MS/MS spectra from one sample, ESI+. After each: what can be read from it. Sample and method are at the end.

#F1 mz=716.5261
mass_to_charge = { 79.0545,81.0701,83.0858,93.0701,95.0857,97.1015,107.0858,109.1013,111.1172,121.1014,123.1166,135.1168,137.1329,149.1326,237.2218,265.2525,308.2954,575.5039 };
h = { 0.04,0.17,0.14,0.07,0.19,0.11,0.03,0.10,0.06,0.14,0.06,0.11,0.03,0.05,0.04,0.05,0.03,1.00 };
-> Lipid: PE 34:2 (C39H74NO8P, [M+H]+). It comes off at 9.2 min.
Fragment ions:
m/z 79.0545 C6H7+
m/z 81.0701 C6H9+
m/z 83.0858 C6H11+
m/z 93.0701 C7H9+
m/z 95.0857 C7H11+
m/z 97.1015 C7H13+
m/z 109.1013 C8H13+
m/z 111.1172 C8H15+
m/z 121.1014 C9H13+
m/z 123.1166 C9H15+
m/z 135.1168 C10H15+
m/z 149.1326 C11H17+
m/z 265.2525 C18H33O+
m/z 575.5039 C37H67O4+ (loss of C2H8NO4P)

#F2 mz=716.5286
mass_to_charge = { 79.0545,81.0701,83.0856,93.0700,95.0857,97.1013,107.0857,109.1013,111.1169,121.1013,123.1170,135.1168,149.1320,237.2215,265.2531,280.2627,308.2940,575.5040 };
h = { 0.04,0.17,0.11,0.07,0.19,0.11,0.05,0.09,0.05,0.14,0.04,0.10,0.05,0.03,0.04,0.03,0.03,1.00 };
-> The ion is C39H75NO8P+. It comes off at 9.2 min.
Fragment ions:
m/z 81.0701 C6H9+
m/z 83.0856 C6H11+
m/z 93.0700 C7H9+
m/z 95.0857 C7H11+
m/z 97.1013 C7H13+
m/z 107.0857 C8H11+
m/z 109.1013 C8H13+
m/z 111.1169 C8H15+
m/z 121.1013 C9H13+
m/z 123.1170 C9H15+
m/z 135.1168 C10H15+
m/z 149.1320 C11H17+
m/z 575.5040 C37H67O4+ (loss of C2H8NO4P)

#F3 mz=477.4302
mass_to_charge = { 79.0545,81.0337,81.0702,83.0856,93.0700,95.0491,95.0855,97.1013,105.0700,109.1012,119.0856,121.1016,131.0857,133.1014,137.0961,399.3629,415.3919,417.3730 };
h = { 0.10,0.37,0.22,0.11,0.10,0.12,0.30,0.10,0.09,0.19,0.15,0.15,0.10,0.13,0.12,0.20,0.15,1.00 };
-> Likely formula C31H56O3 ([M+H]+, ion C31H57O3+). It comes off at 9.3 min.
Fragment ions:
m/z 79.0545 C6H7+
m/z 81.0337 C5H5O+
m/z 81.0702 C6H9+
m/z 83.0856 C6H11+
m/z 93.0700 C7H9+
m/z 95.0491 C6H7O+
m/z 95.0855 C7H11+
m/z 97.1013 C7H13+
m/z 105.0700 C8H9+
m/z 109.1012 C8H13+
m/z 119.0856 C9H11+
m/z 121.1016 C9H13+
m/z 131.0857 C10H11+
m/z 133.1014 C10H13+
m/z 137.0961 C9H13O+
m/z 399.3629 C28H47O+ (loss of C3H10O2)
m/z 415.3919 C29H51O+ (loss of C2H6O2)
m/z 417.3730 C28H49O2+ (loss of C3H8O)

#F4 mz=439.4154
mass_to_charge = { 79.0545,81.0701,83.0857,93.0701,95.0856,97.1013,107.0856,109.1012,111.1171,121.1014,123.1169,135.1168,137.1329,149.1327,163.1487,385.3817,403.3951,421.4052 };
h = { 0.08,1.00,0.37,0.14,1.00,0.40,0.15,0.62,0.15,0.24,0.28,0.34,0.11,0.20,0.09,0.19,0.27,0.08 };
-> The ion is C28H55O3+. It comes off at 9.3 min.
Fragment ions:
m/z 79.0545 C6H7+
m/z 81.0701 C6H9+
m/z 83.0857 C6H11+
m/z 93.0701 C7H9+
m/z 95.0856 C7H11+
m/z 97.1013 C7H13+
m/z 107.0856 C8H11+
m/z 109.1012 C8H13+
m/z 111.1171 C8H15+
m/z 121.1014 C9H13+
m/z 123.1169 C9H15+
m/z 135.1168 C10H15+
m/z 137.1329 C10H17+
m/z 149.1327 C11H17+
m/z 163.1487 C12H19+
m/z 385.3817 C28H49+ (loss of 3 H2O)
m/z 403.3951 C28H51O+ (loss of 2 H2O)
m/z 421.4052 C28H53O2+ (loss of H2O)

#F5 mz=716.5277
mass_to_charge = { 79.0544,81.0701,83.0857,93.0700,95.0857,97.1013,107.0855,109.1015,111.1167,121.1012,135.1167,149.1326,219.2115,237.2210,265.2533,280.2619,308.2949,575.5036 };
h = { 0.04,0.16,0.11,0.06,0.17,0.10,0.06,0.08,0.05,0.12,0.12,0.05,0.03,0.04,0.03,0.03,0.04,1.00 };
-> The ion is C39H75NO8P+. It comes off at 9.4 min.
Fragment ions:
m/z 81.0701 C6H9+
m/z 83.0857 C6H11+
m/z 93.0700 C7H9+
m/z 95.0857 C7H11+
m/z 97.1013 C7H13+
m/z 107.0855 C8H11+
m/z 109.1015 C8H13+
m/z 111.1167 C8H15+
m/z 121.1012 C9H13+
m/z 135.1167 C10H15+
m/z 149.1326 C11H17+
m/z 237.2210 C16H29O+
m/z 308.2949 C20H38NO+
m/z 575.5036 C37H67O4+ (loss of C2H8NO4P)

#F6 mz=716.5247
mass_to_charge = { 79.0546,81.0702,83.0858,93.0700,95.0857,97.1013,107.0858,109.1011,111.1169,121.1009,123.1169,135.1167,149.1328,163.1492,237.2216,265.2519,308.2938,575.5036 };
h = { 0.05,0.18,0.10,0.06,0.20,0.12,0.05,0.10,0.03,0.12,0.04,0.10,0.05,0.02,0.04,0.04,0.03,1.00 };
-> [M+H]+ of PE 34:2, C39H74NO8P (rule-based lipid annotation). It comes off at 9.4 min.
Fragment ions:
m/z 79.0546 C6H7+
m/z 81.0702 C6H9+
m/z 83.0858 C6H11+
m/z 93.0700 C7H9+
m/z 95.0857 C7H11+
m/z 97.1013 C7H13+
m/z 107.0858 C8H11+
m/z 109.1011 C8H13+
m/z 121.1009 C9H13+
m/z 123.1169 C9H15+
m/z 135.1167 C10H15+
m/z 149.1328 C11H17+
m/z 575.5036 C37H67O4+ (loss of C2H8NO4P)

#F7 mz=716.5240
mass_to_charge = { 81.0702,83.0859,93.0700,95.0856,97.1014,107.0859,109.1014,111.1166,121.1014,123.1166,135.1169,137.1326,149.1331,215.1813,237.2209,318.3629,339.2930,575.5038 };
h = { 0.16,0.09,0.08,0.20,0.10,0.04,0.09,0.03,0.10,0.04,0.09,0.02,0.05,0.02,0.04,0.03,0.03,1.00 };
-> PE 34:2, C39H74NO8P, [M+H]+; phosphatidylethanolamine by its class-specific fragments. Sum composition; the individual chains are not resolved. It comes off at 9.5 min.
Fragment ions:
m/z 81.0702 C6H9+
m/z 83.0859 C6H11+
m/z 93.0700 C7H9+
m/z 95.0856 C7H11+
m/z 97.1014 C7H13+
m/z 109.1014 C8H13+
m/z 121.1014 C9H13+
m/z 123.1166 C9H15+
m/z 135.1169 C10H15+
m/z 149.1331 C11H17+
m/z 575.5038 C37H67O4+ (loss of C2H8NO4P)

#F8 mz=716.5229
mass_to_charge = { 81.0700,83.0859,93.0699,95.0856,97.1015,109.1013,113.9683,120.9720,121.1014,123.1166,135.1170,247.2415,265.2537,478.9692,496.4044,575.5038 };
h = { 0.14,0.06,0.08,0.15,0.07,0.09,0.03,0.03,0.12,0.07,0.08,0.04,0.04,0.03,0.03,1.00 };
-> [M+H]+ of PE 34:2, C39H74NO8P (rule-based lipid annotation). It comes off at 9.5 min.
Fragment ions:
m/z 81.0700 C6H9+
m/z 83.0859 C6H11+
m/z 93.0699 C7H9+
m/z 95.0856 C7H11+
m/z 97.1015 C7H13+
m/z 109.1013 C8H13+
m/z 121.1014 C9H13+
m/z 123.1166 C9H15+
m/z 135.1170 C10H15+
m/z 575.5038 C37H67O4+ (loss of C2H8NO4P)

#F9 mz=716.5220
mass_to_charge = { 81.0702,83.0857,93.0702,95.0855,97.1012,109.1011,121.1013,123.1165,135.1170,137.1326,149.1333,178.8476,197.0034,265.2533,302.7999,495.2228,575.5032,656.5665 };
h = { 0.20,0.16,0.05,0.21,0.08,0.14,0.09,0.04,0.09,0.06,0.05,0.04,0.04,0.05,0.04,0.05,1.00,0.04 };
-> Lipid: PE 34:2 (C39H74NO8P, [M+H]+). It comes off at 9.6 min.
Fragment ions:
m/z 81.0702 C6H9+
m/z 83.0857 C6H11+
m/z 93.0702 C7H9+
m/z 95.0855 C7H11+
m/z 97.1012 C7H13+
m/z 109.1011 C8H13+
m/z 121.1013 C9H13+
m/z 135.1170 C10H15+
m/z 137.1326 C10H17+
m/z 149.1333 C11H17+
m/z 265.2533 C18H33O+
m/z 575.5032 C37H67O4+ (loss of C2H8NO4P)

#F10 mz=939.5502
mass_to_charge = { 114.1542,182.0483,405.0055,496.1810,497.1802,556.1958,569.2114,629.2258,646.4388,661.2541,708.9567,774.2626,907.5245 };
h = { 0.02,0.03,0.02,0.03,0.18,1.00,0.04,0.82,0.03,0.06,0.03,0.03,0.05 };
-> Unassigned. It comes off at 9.7 min.

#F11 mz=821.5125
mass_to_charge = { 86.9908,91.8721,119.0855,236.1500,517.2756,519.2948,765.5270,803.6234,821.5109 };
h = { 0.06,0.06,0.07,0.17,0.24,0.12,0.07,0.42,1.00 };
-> No annotation. It comes off at 9.8 min.

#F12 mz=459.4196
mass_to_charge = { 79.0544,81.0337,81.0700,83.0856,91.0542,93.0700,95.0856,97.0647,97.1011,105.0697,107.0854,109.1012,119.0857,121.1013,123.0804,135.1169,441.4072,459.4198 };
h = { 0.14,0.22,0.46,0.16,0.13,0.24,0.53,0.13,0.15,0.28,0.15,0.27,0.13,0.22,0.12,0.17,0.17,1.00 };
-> The ion is C31H55O2+. It comes off at 10.2 min.
Fragment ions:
m/z 79.0544 C6H7+
m/z 81.0337 C5H5O+
m/z 81.0700 C6H9+
m/z 83.0856 C6H11+
m/z 91.0542 C7H7+
m/z 93.0700 C7H9+
m/z 95.0856 C7H11+
m/z 97.0647 C6H9O+
m/z 97.1011 C7H13+
m/z 105.0697 C8H9+
m/z 107.0854 C8H11+
m/z 109.1012 C8H13+
m/z 119.0857 C9H11+
m/z 121.1013 C9H13+
m/z 123.0804 C8H11O+
m/z 135.1169 C10H15+
m/z 441.4072 C31H53O+ (loss of H2O)
m/z 459.4198 C31H55O2+ precursor

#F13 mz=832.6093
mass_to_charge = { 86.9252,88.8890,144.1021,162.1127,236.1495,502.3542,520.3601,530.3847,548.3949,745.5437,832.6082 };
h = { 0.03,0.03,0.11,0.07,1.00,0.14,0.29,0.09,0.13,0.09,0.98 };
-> Lipid: DGTS 42:10 (C52H81NO7, [M+H]+). It comes off at 10.3 min.
Fragment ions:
m/z 144.1021 C7H14NO2+
m/z 162.1127 C7H16NO3+
m/z 236.1495 C10H22NO5+
m/z 502.3542 C30H48NO5+
m/z 530.3847 C32H52NO5+
m/z 548.3949 C32H54NO6+
m/z 832.6082 C52H82NO7+ precursor

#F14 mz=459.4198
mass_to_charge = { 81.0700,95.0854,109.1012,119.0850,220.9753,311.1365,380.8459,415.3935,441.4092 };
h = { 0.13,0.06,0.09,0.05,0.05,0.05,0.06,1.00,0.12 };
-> Best ion formula, uncertain: C31H55O2+. It comes off at 10.7 min.
Fragment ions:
m/z 81.0700 C6H9+
m/z 95.0854 C7H11+
m/z 109.1012 C8H13+
m/z 119.0850 C9H11+
m/z 415.3935 C29H51O+ (loss of C2H4O)
m/z 441.4092 C31H53O+ (loss of H2O)

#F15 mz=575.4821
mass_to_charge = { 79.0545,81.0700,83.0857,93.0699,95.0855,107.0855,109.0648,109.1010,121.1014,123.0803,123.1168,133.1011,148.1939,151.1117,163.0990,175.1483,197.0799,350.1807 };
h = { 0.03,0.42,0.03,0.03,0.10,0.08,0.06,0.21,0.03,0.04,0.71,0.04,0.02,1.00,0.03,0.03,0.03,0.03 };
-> The ion is best explained as C40H63O2+. It comes off at 11.1 min.
Fragment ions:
m/z 81.0700 C6H9+
m/z 95.0855 C7H11+
m/z 107.0855 C8H11+
m/z 109.0648 C7H9O+
m/z 109.1010 C8H13+
m/z 123.1168 C9H15+
m/z 151.1117 C10H15O+

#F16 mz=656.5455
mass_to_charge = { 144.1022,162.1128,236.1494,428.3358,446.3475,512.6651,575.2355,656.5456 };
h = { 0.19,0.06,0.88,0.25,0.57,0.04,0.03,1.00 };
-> DGTS or DGTA betaine lipid; DGTS 28:0; C38H73NO7; [M+H]+. It comes off at 11.3 min.
Fragment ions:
m/z 144.1022 C7H14NO2+
m/z 162.1128 C7H16NO3+
m/z 236.1494 C10H22NO5+
m/z 428.3358 C24H46NO5+
m/z 446.3475 C24H48NO6+
m/z 656.5456 C38H74NO7+ precursor

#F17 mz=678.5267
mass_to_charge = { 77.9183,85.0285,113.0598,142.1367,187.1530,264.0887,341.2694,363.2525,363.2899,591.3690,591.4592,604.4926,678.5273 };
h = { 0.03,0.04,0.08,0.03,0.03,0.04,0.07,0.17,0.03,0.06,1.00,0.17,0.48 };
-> Best ion formula, uncertain: C38H73NNaO7+. It comes off at 11.3 min.
Fragment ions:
m/z 85.0285 C4H5O2+
m/z 113.0598 C6H9O2+
m/z 341.2694 C20H37O4+
m/z 678.5273 C38H73NNaO7+ precursor

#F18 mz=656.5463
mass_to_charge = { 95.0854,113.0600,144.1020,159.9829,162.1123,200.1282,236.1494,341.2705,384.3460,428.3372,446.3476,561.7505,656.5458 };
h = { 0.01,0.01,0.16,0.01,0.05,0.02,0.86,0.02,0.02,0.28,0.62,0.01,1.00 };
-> Lipid: DGTS 28:0 (C38H73NO7, [M+H]+). Only the total of carbons and double bonds is known. It comes off at 11.4 min.
Fragment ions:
m/z 144.1020 C7H14NO2+
m/z 162.1123 C7H16NO3+
m/z 236.1494 C10H22NO5+
m/z 428.3372 C24H46NO5+
m/z 446.3476 C24H48NO6+
m/z 656.5458 C38H74NO7+ precursor

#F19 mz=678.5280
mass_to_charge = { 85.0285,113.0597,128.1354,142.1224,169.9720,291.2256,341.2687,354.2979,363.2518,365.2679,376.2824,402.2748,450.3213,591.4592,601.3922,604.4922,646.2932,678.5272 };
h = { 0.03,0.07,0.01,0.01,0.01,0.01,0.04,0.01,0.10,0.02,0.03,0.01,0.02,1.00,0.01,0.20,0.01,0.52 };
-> Best ion formula, uncertain: C38H73NNaO7+. It comes off at 11.4 min.
Fragment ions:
m/z 113.0597 C6H9O2+
m/z 678.5272 C38H73NNaO7+ precursor

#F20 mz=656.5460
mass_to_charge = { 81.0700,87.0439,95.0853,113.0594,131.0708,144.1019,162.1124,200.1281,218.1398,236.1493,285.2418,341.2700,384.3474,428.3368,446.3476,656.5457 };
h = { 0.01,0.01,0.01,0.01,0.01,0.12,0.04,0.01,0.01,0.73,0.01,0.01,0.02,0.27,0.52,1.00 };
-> [M+H]+ of DGTS 28:0, C38H73NO7 (rule-based lipid annotation). It comes off at 11.4 min.
Fragment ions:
m/z 144.1019 C7H14NO2+
m/z 162.1124 C7H16NO3+
m/z 236.1493 C10H22NO5+
m/z 428.3368 C24H46NO5+
m/z 446.3476 C24H48NO6+
m/z 656.5457 C38H74NO7+ precursor

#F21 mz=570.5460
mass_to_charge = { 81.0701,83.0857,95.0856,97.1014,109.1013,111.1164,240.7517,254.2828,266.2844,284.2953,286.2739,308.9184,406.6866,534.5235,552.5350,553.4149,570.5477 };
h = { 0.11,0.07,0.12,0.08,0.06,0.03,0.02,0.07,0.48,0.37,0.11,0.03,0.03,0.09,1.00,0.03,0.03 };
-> Lipid Cer 35:0;O3 (C35H71NO4, [M+H]+); chains and positions are not fixed. It comes off at 11.5 min.
Fragment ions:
m/z 81.0701 C6H9+
m/z 83.0857 C6H11+
m/z 95.0856 C7H11+
m/z 97.1014 C7H13+
m/z 109.1013 C8H13+
m/z 266.2844 C18H36N+
m/z 284.2953 C18H38NO+
m/z 286.2739 C17H36NO2+
m/z 534.5235 C35H68NO2+ (loss of 2 H2O)
m/z 552.5350 C35H70NO3+ (loss of H2O)
m/z 570.5477 C35H72NO4+ precursor

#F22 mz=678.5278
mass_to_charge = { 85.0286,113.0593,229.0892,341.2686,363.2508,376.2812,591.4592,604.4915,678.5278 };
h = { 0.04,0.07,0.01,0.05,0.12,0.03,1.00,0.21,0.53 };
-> Best ion formula, uncertain: C38H73NNaO7+. It comes off at 11.6 min.
Fragment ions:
m/z 113.0593 C6H9O2+
m/z 341.2686 C20H37O4+
m/z 363.2508 C20H36NaO4+
m/z 678.5278 C38H73NNaO7+ precursor

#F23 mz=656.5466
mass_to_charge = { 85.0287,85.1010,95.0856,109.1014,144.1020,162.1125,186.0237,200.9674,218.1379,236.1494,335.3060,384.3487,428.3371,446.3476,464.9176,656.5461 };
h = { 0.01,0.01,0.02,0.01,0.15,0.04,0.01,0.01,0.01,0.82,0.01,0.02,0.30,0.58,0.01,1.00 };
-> DGTS or DGTA betaine lipid; DGTS 28:0; C38H73NO7; [M+H]+. It comes off at 11.6 min.
Fragment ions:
m/z 144.1020 C7H14NO2+
m/z 162.1125 C7H16NO3+
m/z 236.1494 C10H22NO5+
m/z 428.3371 C24H46NO5+
m/z 446.3476 C24H48NO6+
m/z 656.5461 C38H74NO7+ precursor

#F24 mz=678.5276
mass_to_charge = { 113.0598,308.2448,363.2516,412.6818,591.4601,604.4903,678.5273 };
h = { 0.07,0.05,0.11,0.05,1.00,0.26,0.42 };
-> Best ion formula, uncertain: C38H73NNaO7+. It comes off at 11.7 min.
Fragment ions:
m/z 113.0598 C6H9O2+
m/z 308.2448 C15H34NO5+
m/z 604.4903 C35H67NNaO5+ (loss of C3H6O2)
m/z 678.5273 C38H73NNaO7+ precursor

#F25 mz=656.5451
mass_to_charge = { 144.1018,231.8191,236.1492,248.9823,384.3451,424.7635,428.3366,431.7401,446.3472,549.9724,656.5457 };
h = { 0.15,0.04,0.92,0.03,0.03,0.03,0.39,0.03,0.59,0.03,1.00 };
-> DGTS 28:0, C38H73NO7, [M+H]+; DGTS or DGTA betaine lipid by its class-specific fragments. It comes off at 11.7 min.
Fragment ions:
m/z 144.1018 C7H14NO2+
m/z 236.1492 C10H22NO5+
m/z 428.3366 C24H46NO5+
m/z 446.3472 C24H48NO6+
m/z 656.5457 C38H74NO7+ precursor

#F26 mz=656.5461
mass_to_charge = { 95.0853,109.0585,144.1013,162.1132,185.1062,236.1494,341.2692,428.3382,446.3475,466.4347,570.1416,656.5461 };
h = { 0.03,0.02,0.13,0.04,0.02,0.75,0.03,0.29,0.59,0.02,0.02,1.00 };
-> DGTS or DGTA betaine lipid; DGTS 28:0; C38H73NO7; [M+H]+. It comes off at 11.8 min.
Fragment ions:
m/z 144.1013 C7H14NO2+
m/z 162.1132 C7H16NO3+
m/z 236.1494 C10H22NO5+
m/z 428.3382 C24H46NO5+
m/z 446.3475 C24H48NO6+
m/z 656.5461 C38H74NO7+ precursor

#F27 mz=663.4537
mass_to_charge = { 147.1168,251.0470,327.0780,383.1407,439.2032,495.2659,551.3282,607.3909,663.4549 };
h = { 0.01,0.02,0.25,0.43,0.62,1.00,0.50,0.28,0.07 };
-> [M+H]+ of Tris(2,4-di-tert-butylphenyl)phosphate (C42H63O4P); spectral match. c1(OP(=O)(Oc2ccc(C(C)(C)C)cc2C(C)(C)C)Oc2ccc(C(C)(C)C)cc2C(C)(C)C)ccc(C(C)(C)C)cc1C(C)(C)C. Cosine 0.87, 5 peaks. It comes off at 11.9 min.
Fragment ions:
m/z 383.1407 C22H24O4P+
m/z 439.2032 C26H32O4P+
m/z 495.2659 C30H40O4P+ (loss of C12H24)
m/z 551.3282 C34H48O4P+ (loss of C8H16)
m/z 607.3909 C38H56O4P+ (loss of C4H8)
m/z 663.4549 C42H64O4P+ precursor

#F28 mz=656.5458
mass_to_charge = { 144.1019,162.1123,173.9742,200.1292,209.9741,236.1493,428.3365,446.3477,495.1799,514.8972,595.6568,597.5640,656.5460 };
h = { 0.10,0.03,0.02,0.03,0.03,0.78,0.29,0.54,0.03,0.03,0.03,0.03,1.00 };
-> Lipid: DGTS 28:0 (C38H73NO7, [M+H]+). It comes off at 11.9 min.
Fragment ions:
m/z 144.1019 C7H14NO2+
m/z 162.1123 C7H16NO3+
m/z 200.1292 C10H18NO3+
m/z 236.1493 C10H22NO5+
m/z 428.3365 C24H46NO5+
m/z 446.3477 C24H48NO6+
m/z 656.5460 C38H74NO7+ precursor

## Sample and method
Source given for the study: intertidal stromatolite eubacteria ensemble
MS platform: Q Exactive
Preparation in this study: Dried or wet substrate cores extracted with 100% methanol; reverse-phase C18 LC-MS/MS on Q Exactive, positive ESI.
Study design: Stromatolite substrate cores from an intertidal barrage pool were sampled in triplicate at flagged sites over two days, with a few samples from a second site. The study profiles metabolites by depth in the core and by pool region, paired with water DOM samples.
Core depth: bottom
Material: stromatolite substrate core
Setting: Middle of pool
Method: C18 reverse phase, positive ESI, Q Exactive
Time: day 1
Extract: methanol (100%)
Project: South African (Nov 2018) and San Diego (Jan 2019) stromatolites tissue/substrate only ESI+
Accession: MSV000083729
